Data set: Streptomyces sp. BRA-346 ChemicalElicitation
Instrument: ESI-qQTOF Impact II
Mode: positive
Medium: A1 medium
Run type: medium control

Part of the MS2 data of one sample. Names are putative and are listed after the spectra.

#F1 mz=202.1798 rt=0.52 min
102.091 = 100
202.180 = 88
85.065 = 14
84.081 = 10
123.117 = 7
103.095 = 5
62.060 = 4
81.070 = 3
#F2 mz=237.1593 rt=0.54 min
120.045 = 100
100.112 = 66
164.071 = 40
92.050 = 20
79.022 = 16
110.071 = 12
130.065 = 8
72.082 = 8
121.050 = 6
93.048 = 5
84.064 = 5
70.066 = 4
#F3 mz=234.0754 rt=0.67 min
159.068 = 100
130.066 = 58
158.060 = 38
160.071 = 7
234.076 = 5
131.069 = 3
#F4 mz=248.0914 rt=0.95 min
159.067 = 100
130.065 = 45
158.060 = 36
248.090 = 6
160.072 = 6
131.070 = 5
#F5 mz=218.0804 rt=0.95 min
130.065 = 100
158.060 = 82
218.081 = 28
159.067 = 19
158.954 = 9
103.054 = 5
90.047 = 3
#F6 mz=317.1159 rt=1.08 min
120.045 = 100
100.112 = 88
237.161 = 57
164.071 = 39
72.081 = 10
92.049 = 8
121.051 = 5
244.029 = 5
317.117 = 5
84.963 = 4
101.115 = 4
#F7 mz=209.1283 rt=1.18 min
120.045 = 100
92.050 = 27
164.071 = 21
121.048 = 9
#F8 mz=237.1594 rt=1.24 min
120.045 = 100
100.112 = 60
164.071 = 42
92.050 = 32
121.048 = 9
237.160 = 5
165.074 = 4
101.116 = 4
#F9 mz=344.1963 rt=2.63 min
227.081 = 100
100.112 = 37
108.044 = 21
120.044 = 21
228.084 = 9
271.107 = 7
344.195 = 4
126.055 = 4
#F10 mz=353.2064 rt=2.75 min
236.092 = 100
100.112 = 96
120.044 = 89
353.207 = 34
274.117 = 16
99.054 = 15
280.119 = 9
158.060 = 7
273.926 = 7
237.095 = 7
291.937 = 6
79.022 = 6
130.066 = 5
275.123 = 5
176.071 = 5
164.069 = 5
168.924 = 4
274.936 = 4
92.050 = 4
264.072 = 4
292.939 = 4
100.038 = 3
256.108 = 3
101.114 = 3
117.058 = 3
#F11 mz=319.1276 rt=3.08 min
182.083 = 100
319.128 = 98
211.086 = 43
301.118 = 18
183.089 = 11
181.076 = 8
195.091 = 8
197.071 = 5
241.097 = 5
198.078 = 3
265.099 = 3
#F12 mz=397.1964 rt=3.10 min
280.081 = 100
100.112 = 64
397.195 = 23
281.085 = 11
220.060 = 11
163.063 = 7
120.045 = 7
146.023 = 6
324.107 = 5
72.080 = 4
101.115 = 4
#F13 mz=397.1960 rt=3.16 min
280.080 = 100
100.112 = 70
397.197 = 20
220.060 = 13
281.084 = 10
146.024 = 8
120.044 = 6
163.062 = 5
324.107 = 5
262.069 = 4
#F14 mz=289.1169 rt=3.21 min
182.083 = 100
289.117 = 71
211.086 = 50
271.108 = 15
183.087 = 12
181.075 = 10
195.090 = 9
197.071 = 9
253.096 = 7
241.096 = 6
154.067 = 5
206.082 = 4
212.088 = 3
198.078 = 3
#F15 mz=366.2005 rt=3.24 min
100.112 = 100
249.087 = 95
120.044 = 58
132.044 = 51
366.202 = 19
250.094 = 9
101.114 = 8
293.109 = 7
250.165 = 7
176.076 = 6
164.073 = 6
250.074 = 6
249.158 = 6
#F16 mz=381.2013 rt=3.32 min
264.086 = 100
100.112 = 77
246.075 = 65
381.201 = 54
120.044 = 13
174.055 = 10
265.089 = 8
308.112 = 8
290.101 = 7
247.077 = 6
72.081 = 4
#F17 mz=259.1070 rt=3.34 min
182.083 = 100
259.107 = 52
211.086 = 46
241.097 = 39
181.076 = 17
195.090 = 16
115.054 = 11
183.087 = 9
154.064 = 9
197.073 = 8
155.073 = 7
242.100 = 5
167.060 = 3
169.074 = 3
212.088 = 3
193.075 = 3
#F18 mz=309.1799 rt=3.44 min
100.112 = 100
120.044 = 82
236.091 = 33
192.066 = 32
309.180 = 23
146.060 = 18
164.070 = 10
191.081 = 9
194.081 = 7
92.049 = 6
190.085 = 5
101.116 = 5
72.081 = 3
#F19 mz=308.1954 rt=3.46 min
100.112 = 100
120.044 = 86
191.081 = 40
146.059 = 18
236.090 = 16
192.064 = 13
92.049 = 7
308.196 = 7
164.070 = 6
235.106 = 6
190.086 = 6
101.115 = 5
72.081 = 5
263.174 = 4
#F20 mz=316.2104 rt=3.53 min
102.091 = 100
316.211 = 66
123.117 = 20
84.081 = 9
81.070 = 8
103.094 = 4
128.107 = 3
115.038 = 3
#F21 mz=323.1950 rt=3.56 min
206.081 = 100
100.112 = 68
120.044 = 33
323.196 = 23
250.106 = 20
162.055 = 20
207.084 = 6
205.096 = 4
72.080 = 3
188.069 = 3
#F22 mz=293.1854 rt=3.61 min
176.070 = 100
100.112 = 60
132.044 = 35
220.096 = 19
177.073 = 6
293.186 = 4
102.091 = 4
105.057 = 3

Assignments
F1 (202.1798): [M+H]+ of 4-Hydroxy-1-(2-hydroxyethyl)-2,2,6,6-tetramethylpiperidine (C11H23NO2); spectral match. CC1(C)CC(O)CC(C)(C)N1CCO.
Peak formulas, by exact mass: m/z 202.180 C11H24NO2+ precursor | m/z 123.117 C9H15+ (loss of C2H9NO2) | m/z 102.091 C5H12NO+ | m/z 85.065 C5H9O+ | m/z 84.081 C5H10N+ tetrahydropyridinium (piperidine type) | m/z 81.070 C6H9+
F2 (237.1593): [M+H]+ of Procaine (C13H20N2O2); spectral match. CCN(CC)CCOC(=O)c1ccc(N)cc1.
Peak formulas, by exact mass: m/z 164.071 C9H10NO2+ from *CCOC(=O)c1ccc(N)cc1 | m/z 100.112 C6H14N+ | m/z 92.050 C6H6N+
F3 (234.0754): C12H12NO4+; most likely C12H11NO4 as [M+H]+. No structure assigned.
Peak formulas, by exact mass: m/z 234.076 C12H12NO4+ precursor | m/z 158.060 C10H8NO+ (loss of C2H4O3) | m/z 130.066 C9H8N+
F4 (248.0914): C13H14NO4+; most likely C13H13NO4 as [M+H]+. No structure assigned.
Peak formulas, by exact mass: m/z 248.090 C13H14NO4+ precursor | m/z 158.060 C10H8NO+ (loss of C3H6O3) | m/z 130.065 C9H8N+
Possible structures for C13H13NO4 [M+H]+ (probability): methyl 2,3-dihydroxy-3-quinolin-4-ylpropanoate, COC(=O)C(O)C(O)c1ccnc2ccccc12 12% | methyl 2,3-dihydroxy-3-quinolin-6-ylpropanoate, COC(=O)C(O)C(O)c1ccc2ncccc2c1 4% | other 84%
F5 (218.0804): C12H12NO3+; most likely C12H11NO3 as [M+H]+. No structure assigned.
Peak formulas, by exact mass: m/z 218.081 C12H12NO3+ precursor | m/z 158.060 C10H8NO+ (loss of C2H4O2) | m/z 130.065 C9H8N+ (loss of C3H4O3) | m/z 103.054 C8H7+
F6 (317.1159): C13H21N2O5S+; most likely C13H20N2O5S as [M+H]+. No structure assigned. Likely class: Benzene and substituted derivatives.
Peak formulas, by exact mass: m/z 317.117 C13H21N2O5S+ precursor | m/z 164.071 C9H10NO2+ | m/z 100.112 C6H14N+ | m/z 92.049 C6H6N+ | m/z 72.081 C4H10N+
Possible structures for C13H20N2O5S [M+H]+ (probability): [4-[2-(diethylamino)ethoxycarbonyl]phenyl]sulfamic acid, CCN(CC)CCOC(=O)c1ccc(NS(=O)(=O)O)cc1 41% | other 59%
F7 (209.1283): The ion is C11H17N2O2+.
Peak formulas, by exact mass: m/z 164.071 C9H10NO2+ (loss of C2H7N) | m/z 92.050 C6H6N+
F8 (237.1594): Putatively Procaine (C13H20N2O2, [M+H]+): c1cc(C(=O)OCCN(CC)CC)ccc1N.
Peak formulas, by exact mass: m/z 237.160 C13H21N2O2+ precursor | m/z 164.071 C9H10NO2+ from *CCOC(=O)c1ccc(N)cc1 | m/z 100.112 C6H14N+ | m/z 92.050 C6H6N+
F9 (344.1963): C19H26N3O3+; most likely C19H25N3O3 as [M+H]+. No structure assigned. Likely class: Benzene and substituted derivatives.
Peak formulas, by exact mass: m/z 344.195 C19H26N3O3+ precursor | m/z 271.107 C15H15N2O3+ (loss of C4H11N) | m/z 227.081 C13H11N2O2+ | m/z 108.044 C6H6NO+ | m/z 100.112 C6H14N+
F10 (353.2064): C18H29N2O5+; most likely C18H28N2O5 as [M+H]+. No structure assigned. Likely class: Benzene and substituted derivatives.
Peak formulas, by exact mass: m/z 353.207 C18H29N2O5+ precursor | m/z 236.092 C12H14NO4+ | m/z 176.071 C10H10NO2+ | m/z 164.069 C9H10NO2+ | m/z 158.060 C10H8NO+ | m/z 100.112 C6H14N+ | m/z 99.054 C4H7N2O+
F11 (319.1276): C16H19N2O5+; most likely C16H18N2O5 as [M+H]+. No structure assigned.
Peak formulas, by exact mass: m/z 319.128 C16H19N2O5+ precursor | m/z 301.118 C16H17N2O4+ (loss of H2O) | m/z 241.097 C14H13N2O2+ (loss of C2H6O3) | m/z 211.086 C13H11N2O+ | m/z 197.071 C12H9N2O+ | m/z 195.091 C13H11N2+ | m/z 181.076 C12H9N2+
Possible structures for C16H18N2O5 [M+H]+ (probability): 1-(1H-benzo[f]benzimidazol-2-yl)pentane-1,2,3,4,5-pentol, OCC(O)C(O)C(O)C(O)c1nc2cc3ccccc3cc2[nH]1 15% | 1-(1H-perimidin-2-yl)pentane-1,2,3,4,5-pentol, OCC(O)C(O)C(O)C(O)C1=Nc2cccc3cccc(c23)N1 13% | 1-(9H-pyrido[3,4-b]indol-1-yl)pentane-1,2,3,4,5-pentol, OCC(O)C(O)C(O)C(O)c1nccc2c1[nH]c1ccccc12 (in silico) 12% | OCc1cc2c([nH]c3ccccc32)c(C(O)C(O)C(O)CO)n1 5% | other 55%
F12 (397.1964): No annotation.
F13 (397.1960): Not annotated.
F14 (289.1169): C15H17N2O4+; most likely C15H16N2O4 as [M+H]+. No structure assigned.
Peak formulas, by exact mass: m/z 289.117 C15H17N2O4+ precursor | m/z 271.108 C15H15N2O3+ (loss of H2O) | m/z 253.096 C15H13N2O2+ (loss of 2 H2O) | m/z 241.096 C14H13N2O2+ (loss of CH4O2) | m/z 211.086 C13H11N2O+ (loss of C2H6O3) | m/z 197.071 C12H9N2O+ (loss of C3H8O3) | m/z 195.090 C13H11N2+ (loss of C2H6O4) | m/z 181.075 C12H9N2+
Possible structures for C15H16N2O4 [M+H]+ (probability): OCC(O)C(O)C(O)c1nccc2c1[nH]c1ccccc12 (in silico) 15% | other 85%
F15 (366.2005): C18H28N3O5+; most likely C18H27N3O5 as [M+H]+. No structure assigned.
Peak formulas, by exact mass: m/z 366.202 C18H28N3O5+ precursor | m/z 293.109 C14H17N2O5+ (loss of C4H11N) | m/z 250.165 C11H24NO5+ | m/z 249.158 C14H21N2O2+ | m/z 249.087 C12H13N2O4+ | m/z 132.044 C8H6NO+ | m/z 100.112 C6H14N+
F16 (381.2013): C19H29N2O6+; most likely C19H28N2O6 as [M+H]+. No structure assigned.
Peak formulas, by exact mass: m/z 381.201 C19H29N2O6+ precursor | m/z 308.112 C15H18NO6+ (loss of C4H11N) | m/z 264.086 C13H14NO5+ | m/z 174.055 C10H8NO2+ | m/z 100.112 C6H14N+ | m/z 72.081 C4H10N+
F17 (259.1070): C14H15N2O3+; most likely C14H14N2O3 as [M+H]+. No structure assigned.
Peak formulas, by exact mass: m/z 259.107 C14H15N2O3+ precursor | m/z 241.097 C14H13N2O2+ (loss of H2O) | m/z 211.086 C13H11N2O+ (loss of CH4O2) | m/z 195.090 C13H11N2+ (loss of CH2O2 + H2O) | m/z 181.076 C12H9N2+ (loss of C2H6O3) | m/z 154.064 C11H8N+ | m/z 115.054 C9H7+
Possible structures for C14H14N2O3 [M+H]+ (probability): OCC(O)C(O)c1nccc2c1[nH]c1ccccc12 (in silico) 16% | OC(O)C(O)Cc1nccc2c1[nH]c1ccccc12 (in silico) 3% | other 81%
F18 (309.1799): C16H25N2O4+; most likely C16H24N2O4 as [M+H]+. No structure assigned.
Peak formulas, by exact mass: m/z 309.180 C16H25N2O4+ precursor | m/z 236.091 C12H14NO4+ (loss of C4H11N) | m/z 194.081 C10H12NO3+ | m/z 192.066 C10H10NO3+ | m/z 191.081 C10H11N2O2+ | m/z 190.085 C11H12NO2+ | m/z 164.070 C9H10NO2+ | m/z 146.060 C9H8NO+ | m/z 100.112 C6H14N+ | m/z 92.049 C6H6N+
Possible structures for C16H24N2O4 [M+H]+ (probability): CCN(CC)CCOC(=O)c1ccc(NC(=O)C(C)O)cc1 (in silico) 22% | other 78%
F19 (308.1954): C16H26N3O3+; most likely C16H25N3O3 as [M+H]+. No structure assigned. Likely class: Benzene and substituted derivatives.
Peak formulas, by exact mass: m/z 308.196 C16H26N3O3+ precursor | m/z 263.174 C15H23N2O2+ (loss of CH3NO) | m/z 235.106 C12H15N2O3+ (loss of C4H11N) | m/z 192.064 C10H10NO3+ | m/z 191.081 C10H11N2O2+ | m/z 190.086 C11H12NO2+ | m/z 164.070 C9H10NO2+ | m/z 146.059 C9H8NO+ | m/z 100.112 C6H14N+ | m/z 92.049 C6H6N+ | m/z 72.081 C4H10N+
Possible structures for C16H25N3O3 [M+H]+ (probability): CCN(CC)CCOC(=O)c1ccc(NC(=O)C(C)N)cc1 (in silico) 21% | other 79%
F20 (316.2104): C16H30NO5+; most likely C16H29NO5 as [M+H]+. No structure assigned. Likely class: Fatty Acyls.
Peak formulas, by exact mass: m/z 316.211 C16H30NO5+ precursor | m/z 123.117 C9H15+ | m/z 102.091 C5H12NO+ | m/z 84.081 C5H10N+ | m/z 81.070 C6H9+
Possible structures for C16H29NO5 [M+H]+ (probability): COC(=O)CCC(=O)OCCN1C(C)(C)CC(O)CC1(C)C 11% | CC1(C)CC(OC(=O)CCCC(=O)O)CC(C)(C)N1CCO (in silico) 3% | COC(=O)CCC(=O)OC1CC(C)(C)N(CCO)C(C)(C)C1 (in silico) 3% | other 83%
F21 (323.1950): C17H27N2O4+; most likely C17H26N2O4 as [M+H]+. No structure assigned. Likely class: Benzene and substituted derivatives.
Peak formulas, by exact mass: m/z 323.196 C17H27N2O4+ precursor | m/z 250.106 C13H16NO4+ (loss of C4H11N) | m/z 206.081 C11H12NO3+ | m/z 162.055 C9H8NO2+ | m/z 100.112 C6H14N+
F22 (293.1854): C16H25N2O3+; most likely C16H24N2O3 as [M+H]+. No structure assigned.
Peak formulas, by exact mass: m/z 293.186 C16H25N2O3+ precursor | m/z 220.096 C12H14NO3+ (loss of C4H11N) | m/z 176.070 C10H10NO2+ | m/z 132.044 C8H6NO+ | m/z 100.112 C6H14N+
Possible structures for C16H24N2O3 [M+H]+ (probability): CCN(CC)CCOC(=O)c1ccc(NCCC=O)cc1 (in silico) 19% | other 81%
